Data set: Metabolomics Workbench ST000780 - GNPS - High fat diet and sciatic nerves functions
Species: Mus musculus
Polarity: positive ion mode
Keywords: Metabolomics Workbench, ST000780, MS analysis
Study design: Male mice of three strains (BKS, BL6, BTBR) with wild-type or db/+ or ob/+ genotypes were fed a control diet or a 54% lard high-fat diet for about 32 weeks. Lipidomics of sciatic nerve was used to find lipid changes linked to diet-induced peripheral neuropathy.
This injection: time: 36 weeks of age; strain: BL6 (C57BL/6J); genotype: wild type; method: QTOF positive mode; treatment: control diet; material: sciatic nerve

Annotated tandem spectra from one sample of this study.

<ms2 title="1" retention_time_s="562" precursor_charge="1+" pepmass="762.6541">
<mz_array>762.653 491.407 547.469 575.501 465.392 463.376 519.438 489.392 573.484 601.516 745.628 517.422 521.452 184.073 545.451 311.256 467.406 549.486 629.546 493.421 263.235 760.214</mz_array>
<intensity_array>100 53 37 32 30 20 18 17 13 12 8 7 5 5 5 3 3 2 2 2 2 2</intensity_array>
<assignment>"precursor" "C31H55O4+" "C35H63O4+" "C37H67O4+ (C10H21NO2 lost)" "C29H53O4+" "C29H51O4+" "C33H59O4+" "C31H53O4+" "C37H65O4+ (C10H23NO2 lost)" "C39H69O4+ (C8H19NO2 lost)" "" "C33H57O4+" "" "" "" "C19H35O3+" "C29H55O4+" "C35H65O4+" "" "" "" ""</assignment>
</ms2>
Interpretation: Level 3: TG 44:3 | C47H84O6 | [M+NH4]+.

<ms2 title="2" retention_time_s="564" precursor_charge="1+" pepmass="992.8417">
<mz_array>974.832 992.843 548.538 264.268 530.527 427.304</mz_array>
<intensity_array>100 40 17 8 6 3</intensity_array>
<assignment>"C60H112NO8+ (H2O lost)" "precursor" "C36H70NO2+" "C18H34N+" "" ""</assignment>
</ms2>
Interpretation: Likely formula C60H113NO9 ([M+H]+, ion C60H114NO9+). Class: Sphingolipids.
Chance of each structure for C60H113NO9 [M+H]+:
  CCCCCCCCC=CCCCCCCCC(=O)OCC1OC(OCC(NC(=O)CCCCCCCCCCCCCCCCC)C(O)C=CCCCCCCCCCCCCC)C(O)C(O)C1O (in silico), p=0.09
  CCCCCCC=CCCCCCCCCCC(=O)OC1C(OCC(NC(=O)CCCCCCCCCCCCCCCCC)C(O)C=CCCCCCCCCCCCCC)OC(CO)C(O)C1O (in silico), p=0.06
  none of these, p=0.85

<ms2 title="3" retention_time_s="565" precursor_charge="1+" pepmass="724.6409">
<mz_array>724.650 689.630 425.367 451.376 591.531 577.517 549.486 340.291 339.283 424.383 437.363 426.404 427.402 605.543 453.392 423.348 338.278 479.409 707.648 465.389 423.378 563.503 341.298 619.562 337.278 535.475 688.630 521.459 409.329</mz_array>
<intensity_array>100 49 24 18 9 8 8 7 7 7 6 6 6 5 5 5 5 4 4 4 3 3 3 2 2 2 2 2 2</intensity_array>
<assignment>"precursor" "" "C26H49O4+" "C28H51O4+" "C38H71O4+ (C6H15NO2 lost)" "C37H69O4+ (C7H17NO2 lost)" "C35H65O4+ (C9H21NO2 lost)" "" "" "" "C27H49O4+" "" "" "" "C28H53O4+" "C26H47O4+" "" "C30H55O4+" "" "" "" "C36H67O4+ (C8H19NO2 lost)" "" "C40H75O4+ (C4H11NO2 lost)" "" "C34H63O4+ (C10H23NO2 lost)" "C44H82NO4+ (2 H2O lost)" "" ""</assignment>
</ms2>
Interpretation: Ion formula C44H86NO6+; adduct and structure open.

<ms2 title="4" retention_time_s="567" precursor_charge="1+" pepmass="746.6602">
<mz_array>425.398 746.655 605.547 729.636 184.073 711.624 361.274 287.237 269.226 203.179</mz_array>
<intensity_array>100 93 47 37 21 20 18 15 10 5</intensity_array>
<assignment>"C27H53O3+" "" "C39H73O4+ (C8H15NO lost)" "C47H85O5+ (NH3 lost)" "" "C47H83O4+ (H2O + NH3 lost)" "C23H37O3+" "C20H31O+" "C20H29+" "C15H23+"</assignment>
</ms2>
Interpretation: Lipid: DG 20:4_24:0 (C47H84O5, [M+NH4]+).

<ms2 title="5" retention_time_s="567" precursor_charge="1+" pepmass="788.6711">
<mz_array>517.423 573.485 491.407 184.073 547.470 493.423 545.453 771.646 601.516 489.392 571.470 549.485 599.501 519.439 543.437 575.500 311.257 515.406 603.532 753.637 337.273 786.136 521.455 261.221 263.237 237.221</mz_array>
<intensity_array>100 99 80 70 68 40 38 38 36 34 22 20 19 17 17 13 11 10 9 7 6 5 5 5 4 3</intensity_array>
<assignment>"C33H57O4+" "C37H65O4+" "C31H55O4+" "" "C35H63O4+" "C31H57O4+" "C35H61O4+" "C49H87O6+ (NH3 lost)" "C39H69O4+ (C10H21NO2 lost)" "C31H53O4+" "C37H63O4+" "C35H65O4+" "C39H67O4+ (C10H23NO2 lost)" "C33H59O4+" "" "C37H67O4+" "C19H35O3+" "C33H55O4+" "C39H71O4+ (C10H19NO2 lost)" "C49H85O5+ (H2O + NH3 lost)" "C21H37O3+" "" "C33H61O4+" "C18H29O+" "" ""</assignment>
</ms2>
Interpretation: triacylglycerol; TG 46:4; C49H86O6; [M+NH4]+. Sum composition; the individual chains are not resolved.

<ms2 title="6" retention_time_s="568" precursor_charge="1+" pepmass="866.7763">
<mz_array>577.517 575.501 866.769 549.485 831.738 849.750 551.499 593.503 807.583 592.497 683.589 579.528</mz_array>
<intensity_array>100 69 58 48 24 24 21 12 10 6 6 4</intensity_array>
<assignment>"C37H69O4+" "" "" "C35H65O4+" "C53H99O6+ (H2O + NH3 lost)" "" "" "" "" "" "" ""</assignment>
</ms2>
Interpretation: C53H100O7, [M+NH4]+: TG 50:1;O or an isomer (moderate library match). Compound class: triacylglycerol.

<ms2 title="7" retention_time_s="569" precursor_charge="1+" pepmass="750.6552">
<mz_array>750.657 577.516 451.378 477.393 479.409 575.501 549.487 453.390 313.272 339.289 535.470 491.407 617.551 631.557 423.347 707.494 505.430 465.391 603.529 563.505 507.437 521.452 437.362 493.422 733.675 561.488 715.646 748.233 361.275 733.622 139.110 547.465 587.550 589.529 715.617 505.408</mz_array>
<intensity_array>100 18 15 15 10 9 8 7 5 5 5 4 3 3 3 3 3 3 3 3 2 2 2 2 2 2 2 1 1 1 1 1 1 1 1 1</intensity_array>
<assignment>"precursor" "C37H69O4+ (C9H19NO2 lost)" "C28H51O4+" "C30H53O4+" "C30H55O4+" "C37H67O4+ (C9H21NO2 lost)" "C35H65O4+" "" "C19H37O3+" "C21H39O3+" "C34H63O4+" "C31H55O4+" "C40H73O4+ (C6H15NO2 lost)" "" "C26H47O4+" "" "" "C29H53O4+" "" "C36H67O4+ (C10H21NO2 lost)" "" "" "C27H49O4+" "C31H57O4+" "" "C36H65O4+ (C10H23NO2 lost)" "" "" "C23H37O3+" "" "" "" "" "" "" ""</assignment>
</ms2>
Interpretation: [M+NH4]+ of TG 43:2, C46H84O6 (rule-based lipid annotation).

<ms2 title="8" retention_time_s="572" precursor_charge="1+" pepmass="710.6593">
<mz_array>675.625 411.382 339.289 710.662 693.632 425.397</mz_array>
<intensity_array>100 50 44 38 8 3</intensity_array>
<assignment>"C44H83O4+ (H2O + NH3 lost)" "C26H51O3+" "C21H39O3+" "precursor" "" ""</assignment>
</ms2>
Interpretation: Head-group and chain ions give diacylglycerol: DG 18:1_23:0, C44H84O5, [M+NH4]+.

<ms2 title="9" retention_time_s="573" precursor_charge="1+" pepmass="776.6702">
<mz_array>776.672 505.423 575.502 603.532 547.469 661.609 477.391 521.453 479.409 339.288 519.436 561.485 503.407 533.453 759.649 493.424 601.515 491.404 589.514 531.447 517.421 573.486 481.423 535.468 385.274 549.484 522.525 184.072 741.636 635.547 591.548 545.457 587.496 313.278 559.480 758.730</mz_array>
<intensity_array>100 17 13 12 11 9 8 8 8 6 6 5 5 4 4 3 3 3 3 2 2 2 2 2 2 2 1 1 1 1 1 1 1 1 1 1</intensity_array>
<assignment>"precursor" "C32H57O4+" "C37H67O4+" "C39H71O4+ (C9H19NO2 lost)" "C35H63O4+" "C43H81O4+ (C5H9NO2 lost)" "C30H53O4+" "C33H61O4+" "C30H55O4+" "C21H39O3+" "" "C36H65O4+" "C32H55O4+" "C34H61O4+" "C48H87O6+ (NH3 lost)" "C31H57O4+" "C39H69O4+ (C9H21NO2 lost)" "" "" "" "" "C37H65O4+" "C30H57O4+" "" "C25H37O3+" "C35H65O4+" "C34H68NO2+" "" "C48H85O5+ (H2O + NH3 lost)" "" "" "C35H61O4+" "" "" "" ""</assignment>
</ms2>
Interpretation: Level 3: TG 45:3 | C48H86O6 | [M+NH4]+. Sum composition; the individual chains are not resolved.

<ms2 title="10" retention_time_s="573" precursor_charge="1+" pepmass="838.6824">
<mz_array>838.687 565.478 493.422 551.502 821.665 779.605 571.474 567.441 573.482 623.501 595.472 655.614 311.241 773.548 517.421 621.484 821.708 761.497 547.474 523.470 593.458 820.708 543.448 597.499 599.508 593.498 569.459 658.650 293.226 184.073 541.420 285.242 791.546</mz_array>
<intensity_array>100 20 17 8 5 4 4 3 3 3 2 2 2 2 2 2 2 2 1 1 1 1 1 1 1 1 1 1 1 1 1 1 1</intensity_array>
<assignment>"precursor" "" "C31H57O4+" "C35H67O4+" "C53H89O6+ (NH3 lost)" "" "C37H63O4+" "C37H59O4+" "" "C41H67O4+" "C39H63O4+" "C48H79+ (C5H13NO6 lost)" "" "" "" "C41H65O4+" "" "" "C35H63O4+" "C33H63O4+" "C39H61O4+" "" "" "" "C39H67O4+" "" "" "" "" "" "" "" ""</assignment>
</ms2>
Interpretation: Lipid: TG 50:7 (C53H88O6, [M+NH4]+).

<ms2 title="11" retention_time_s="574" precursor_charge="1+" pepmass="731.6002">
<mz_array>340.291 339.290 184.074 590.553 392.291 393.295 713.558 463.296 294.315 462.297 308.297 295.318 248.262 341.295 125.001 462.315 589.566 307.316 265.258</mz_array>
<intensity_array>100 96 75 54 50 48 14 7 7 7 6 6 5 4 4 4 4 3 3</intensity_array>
<assignment>"" "" "C5H15NO4P+" "C38H72NO3+ (C3H12NO3P lost)" "C20H43NO4P+" "" "" "C22H44N2O6P+" "C20H40N+" "C23H45NO6P+" "C20H38NO+" "" "" "" "C2H6O4P+" "" "" "" ""</assignment>
</ms2>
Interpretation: sphingomyelin; SM 36:1;O2; C41H83N2O6P; [M+H]+.

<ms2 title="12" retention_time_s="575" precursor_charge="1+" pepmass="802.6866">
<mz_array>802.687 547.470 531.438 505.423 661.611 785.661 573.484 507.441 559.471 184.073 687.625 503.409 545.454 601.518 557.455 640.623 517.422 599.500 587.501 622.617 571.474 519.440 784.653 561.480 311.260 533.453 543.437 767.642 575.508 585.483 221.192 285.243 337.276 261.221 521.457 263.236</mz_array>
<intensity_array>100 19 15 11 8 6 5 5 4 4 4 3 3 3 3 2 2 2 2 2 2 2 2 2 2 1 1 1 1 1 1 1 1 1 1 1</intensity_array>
<assignment>"precursor" "C35H63O4+" "C34H59O4+" "C32H57O4+" "C43H81O4+ (C7H11NO2 lost)" "C50H89O6+ (NH3 lost)" "C37H65O4+" "C32H59O4+" "C36H63O4+" "" "C45H83O4+ (C5H9NO2 lost)" "C32H55O4+" "C35H61O4+" "C39H69O4+" "C36H61O4+" "C40H82NO4+ (C10H10O2 lost)" "C33H57O4+" "C39H67O4+" "C38H67O4+" "C40H80NO3+ (C10H12O3 lost)" "C37H63O4+" "C33H59O4+" "" "" "C19H35O3+" "C34H61O4+" "" "" "C37H67O4+" "" "C15H25O+" "C17H33O3+" "C21H37O3+" "" "" ""</assignment>
</ms2>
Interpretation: triacylglycerol; TG 47:4; C50H88O6; [M+NH4]+.
